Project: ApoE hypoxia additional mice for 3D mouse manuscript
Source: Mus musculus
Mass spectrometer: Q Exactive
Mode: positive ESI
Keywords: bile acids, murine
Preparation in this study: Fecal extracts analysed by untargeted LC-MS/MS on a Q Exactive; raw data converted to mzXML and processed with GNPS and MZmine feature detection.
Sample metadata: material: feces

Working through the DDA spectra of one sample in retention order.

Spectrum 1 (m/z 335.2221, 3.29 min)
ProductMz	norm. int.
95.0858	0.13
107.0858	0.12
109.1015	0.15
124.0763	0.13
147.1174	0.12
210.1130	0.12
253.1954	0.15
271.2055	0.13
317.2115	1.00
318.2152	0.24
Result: The ion is C20H31O4+.

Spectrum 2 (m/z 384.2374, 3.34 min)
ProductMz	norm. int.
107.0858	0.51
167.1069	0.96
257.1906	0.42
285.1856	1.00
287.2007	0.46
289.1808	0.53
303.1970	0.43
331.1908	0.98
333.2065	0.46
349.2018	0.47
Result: Likely formula C20H30O6 ([M+NH4]+, ion C20H34NO6+).

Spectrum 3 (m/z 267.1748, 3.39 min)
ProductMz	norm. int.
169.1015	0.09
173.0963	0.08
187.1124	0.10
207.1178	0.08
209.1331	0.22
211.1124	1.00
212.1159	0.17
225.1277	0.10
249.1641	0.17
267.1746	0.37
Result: The ion is C19H23O+.

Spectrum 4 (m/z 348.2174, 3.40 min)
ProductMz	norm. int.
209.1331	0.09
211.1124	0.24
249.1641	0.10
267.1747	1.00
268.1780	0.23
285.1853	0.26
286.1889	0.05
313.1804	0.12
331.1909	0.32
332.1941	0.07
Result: Likely formula C20H26O4 ([M+NH4]+, ion C20H30NO4+).
Candidates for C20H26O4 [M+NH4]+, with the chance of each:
C=C(CO)c1ccc2c(c1)C(O)CC1C(C)(C(=O)O)CCCC21C: 7%
15-Hydroxy-7-oxodehydroabietic acid, CC(C)(O)c1ccc2c(c1)C(=O)CC1C(C)(C(=O)O)CCCC21C: 3%
other: 90%

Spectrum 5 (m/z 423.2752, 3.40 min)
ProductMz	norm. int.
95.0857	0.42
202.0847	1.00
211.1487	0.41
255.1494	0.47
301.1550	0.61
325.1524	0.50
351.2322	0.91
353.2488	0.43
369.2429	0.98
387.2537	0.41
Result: Likely formula C24H38O6 ([M+H]+, ion C24H39O6+). Likely class: Steroids and steroid derivatives.
Candidates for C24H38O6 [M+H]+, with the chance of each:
CC(CCC(=O)O)C1CCC2C3C(O)CC4CC(O)CCC4(C)C3C(=O)C(O)C12C: 15%
CC(CCC(=O)O)C1CCC2C3C(=O)C(O)C4CC(O)CCC4(C)C3CC(O)C12C: 10%
other: 75%

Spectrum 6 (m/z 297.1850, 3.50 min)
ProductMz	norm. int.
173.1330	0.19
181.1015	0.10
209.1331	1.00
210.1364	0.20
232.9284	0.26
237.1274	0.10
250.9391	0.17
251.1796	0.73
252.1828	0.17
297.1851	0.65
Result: Main product ions: 251.1796 C19H23+, 237.1274 C17H17O+, 209.1331 C16H17+, 181.1015 C14H13+, 173.1330 C13H17+. The ion is C20H25O2+.
Candidates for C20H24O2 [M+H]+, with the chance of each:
CC(C)c1ccc2c(c1)CCC1C3=C(CCC21C)C(=O)OC3: 29%
other: 71%

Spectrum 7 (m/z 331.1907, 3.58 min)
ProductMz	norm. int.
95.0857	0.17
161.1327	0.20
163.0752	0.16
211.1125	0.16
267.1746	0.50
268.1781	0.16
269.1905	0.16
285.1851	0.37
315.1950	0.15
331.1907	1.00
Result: The ion is C20H27O4+.

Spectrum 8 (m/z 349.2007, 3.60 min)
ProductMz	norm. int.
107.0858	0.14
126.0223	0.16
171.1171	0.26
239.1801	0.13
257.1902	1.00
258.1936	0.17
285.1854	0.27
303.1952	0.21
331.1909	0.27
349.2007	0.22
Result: The ion is C20H29O5+.

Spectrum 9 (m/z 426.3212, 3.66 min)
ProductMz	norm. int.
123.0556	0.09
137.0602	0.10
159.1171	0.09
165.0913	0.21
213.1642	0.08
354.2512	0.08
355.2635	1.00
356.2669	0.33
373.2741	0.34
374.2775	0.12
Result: Fragments: 373.2741 C24H37O3+, 355.2635 C24H35O2+, 165.0913 C10H13O2+, 137.0602 C8H9O2+. [M+NH4]+ of C24H40O5: cholic acid, CC(CCC(=O)O)C1CCC2C3C(O)CC4CC(O)CCC4(C)C3CC(O)C12C, or an isomer much like it.
Candidates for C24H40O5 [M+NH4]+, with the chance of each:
cholic acid, CC(CCC(=O)O)C1CCC2C3C(O)CC4CC(O)CCC4(C)C3CC(O)C12C: 44%
Muricholic acid, CC(CCC(=O)O)C1CCC2C3C(O)C(O)C4CC(O)CCC4(C)C3CCC12C: 10%
CC(CCC(=O)O)C1C(O)CC2C3C(O)CC4CCCCC4(C)C3CC(O)C21C: 7%
CC(CCC(=O)O)C1CC(O)C2C3CCC4CC(O)CCC4(C)C3C(O)CC12C: 5%
1,3,12-Trihydroxycholan-24-oic acid, CC(CCC(=O)O)C1CCC2C3CCC4CC(O)CC(O)C4(C)C3CC(O)C12C: 4%
other: 30%

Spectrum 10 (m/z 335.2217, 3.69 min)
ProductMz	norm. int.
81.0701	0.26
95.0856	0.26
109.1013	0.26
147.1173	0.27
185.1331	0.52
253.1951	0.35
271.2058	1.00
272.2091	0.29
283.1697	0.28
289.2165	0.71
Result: Likely formula C20H30O4 ([M+H]+, ion C20H31O4+).
Candidates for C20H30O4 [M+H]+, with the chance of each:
Agathic acid, C=C1CCC2C(C)(C(=O)O)CCCC2(C)C1CCC(C)=CC(=O)O: 15%
C=CC1(C)CC(O)C2(CCC3C(C)(C(=O)O)CCCC3(C)C2=O)C1: 11%
CC1(C(=O)O)CCCC2(C)C3CCC4CC3(CCC12)CC4C(=O)O: 7%
other: 67%

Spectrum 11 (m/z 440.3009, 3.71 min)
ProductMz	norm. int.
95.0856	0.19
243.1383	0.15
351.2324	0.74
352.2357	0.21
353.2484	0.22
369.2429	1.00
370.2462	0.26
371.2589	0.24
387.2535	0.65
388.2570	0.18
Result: Likely formula C24H38O6 ([M+NH4]+, ion C24H42NO6+). Likely class: Steroids and steroid derivatives.
Candidates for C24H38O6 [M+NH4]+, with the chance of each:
CC(CCC(=O)O)C1CCC2C3C(=O)C(O)C4CC(O)CCC4(C)C3CC(O)C12C: 8%
CC(CCC(=O)O)C1CCC2C3C(O)CC4CC(O)CCC4(C)C3C(O)C(=O)C12C: 5%
other: 87%

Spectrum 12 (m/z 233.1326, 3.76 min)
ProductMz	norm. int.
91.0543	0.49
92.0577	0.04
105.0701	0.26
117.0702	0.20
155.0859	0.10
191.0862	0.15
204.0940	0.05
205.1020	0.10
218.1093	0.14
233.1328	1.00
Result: Fragment formulas: 205.1020 C16H13+, 191.0862 C15H11+, 155.0859 C12H11+, 117.0702 C9H9+, 105.0701 C8H9+, 91.0543 C7H7+. The ion is C18H17+.

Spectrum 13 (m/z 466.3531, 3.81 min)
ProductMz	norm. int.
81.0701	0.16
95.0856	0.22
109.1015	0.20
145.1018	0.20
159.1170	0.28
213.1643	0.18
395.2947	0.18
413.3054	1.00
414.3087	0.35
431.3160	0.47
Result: Likely formula C27H44O5 ([M+NH4]+, ion C27H48NO5+). Likely class: Steroids and steroid derivatives.
Candidates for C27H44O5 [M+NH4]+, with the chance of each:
CC(=CCCC(C)C1CCC2C3C(O)CC4CC(O)CCC4(C)C3CC(O)C12C)C(=O)O: 7%
CC(CCC(O)C(C)C(=O)O)C1CCC2C3C(O)C=C4CC(O)CCC4(C)C3CCC12C: 7%
other: 86%

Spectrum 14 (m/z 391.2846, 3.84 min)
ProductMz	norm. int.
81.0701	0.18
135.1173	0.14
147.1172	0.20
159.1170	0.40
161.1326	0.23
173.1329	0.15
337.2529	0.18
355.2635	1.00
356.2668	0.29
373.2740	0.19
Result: Peaks explained: 355.2635 C24H35O2+, 161.1326 C12H17+, 159.1170 C12H15+, 147.1172 C11H15+. [M+H-H2O]+ of C24H40O5: cholic acid, CC(CCC(=O)O)C1CCC2C3C(O)CC4CC(O)CCC4(C)C3CC(O)C12C, or an isomer much like it.
Candidates, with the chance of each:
3alpha,12alpha-Dihydroxy-5beta-chol-8-en-24-oic Acid, CC(CCC(=O)O)C1CCC2C3=C(CC(O)C21C)C1(C)CCC(O)CC1CC3 as [M+H]+: 16%
cholic acid, CC(CCC(=O)O)C1CCC2C3C(O)CC4CC(O)CCC4(C)C3CC(O)C12C as [M+H-H2O]+: 10%
avicholic acid, CC(CCC(=O)O)C1C(O)CC2C3C(O)CC4CC(O)CCC4(C)C3CCC21C as [M+H-H2O]+: 3%
other: 71%

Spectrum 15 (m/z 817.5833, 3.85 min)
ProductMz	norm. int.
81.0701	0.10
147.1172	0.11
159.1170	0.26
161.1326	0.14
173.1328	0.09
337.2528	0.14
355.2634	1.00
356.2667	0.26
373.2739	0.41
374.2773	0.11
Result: The ion is C48H81O10+. Likely class: Steroids and steroid derivatives.
Candidates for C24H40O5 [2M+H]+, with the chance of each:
Muricholic acid, CC(CCC(=O)O)C1CCC2C3C(O)C(O)C4CC(O)CCC4(C)C3CCC12C: 30%
other: 70%

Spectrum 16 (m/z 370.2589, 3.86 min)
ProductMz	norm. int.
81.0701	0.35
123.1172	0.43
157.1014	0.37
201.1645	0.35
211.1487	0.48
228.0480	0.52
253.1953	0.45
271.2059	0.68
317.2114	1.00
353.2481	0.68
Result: Main product ions: 317.2114 C20H29O3+, 271.2059 C19H27O+, 253.1953 C19H25+. Likely formula C20H32O5 ([M+NH4]+, ion C20H36NO5+).

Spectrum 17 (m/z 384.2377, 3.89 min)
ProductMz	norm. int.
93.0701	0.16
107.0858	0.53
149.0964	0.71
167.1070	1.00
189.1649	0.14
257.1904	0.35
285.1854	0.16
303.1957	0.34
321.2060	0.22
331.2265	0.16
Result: Likely formula C20H30O6 ([M+NH4]+, ion C20H34NO6+).

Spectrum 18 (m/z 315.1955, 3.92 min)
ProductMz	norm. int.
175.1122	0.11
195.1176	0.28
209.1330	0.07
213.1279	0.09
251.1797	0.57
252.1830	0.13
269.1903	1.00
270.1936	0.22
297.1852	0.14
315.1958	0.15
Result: Peaks explained: 297.1852 C20H25O2+, 269.1903 C19H25O+, 251.1797 C19H23+, 195.1176 C15H15+. The ion is C20H27O3+. Likely class: Prenol lipids.

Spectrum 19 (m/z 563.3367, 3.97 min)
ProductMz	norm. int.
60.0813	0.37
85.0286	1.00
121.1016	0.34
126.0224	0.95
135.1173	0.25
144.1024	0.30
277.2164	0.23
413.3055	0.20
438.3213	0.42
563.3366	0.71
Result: Likely formula C27H50N2O8S ([M+H]+, ion C27H51N2O8S+).
Candidates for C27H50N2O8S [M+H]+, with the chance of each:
C[N+](C)(C)CC(CC(=O)[O-])OC(=O)CCCCCCCC=CCCCCCCCC(=O)NCCS(=O)(=O)O (in silico): 19%
other: 81%

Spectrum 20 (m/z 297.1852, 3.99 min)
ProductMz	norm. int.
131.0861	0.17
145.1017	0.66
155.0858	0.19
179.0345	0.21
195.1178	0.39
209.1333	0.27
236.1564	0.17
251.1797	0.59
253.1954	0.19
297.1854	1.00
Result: The ion is C20H25O2+.
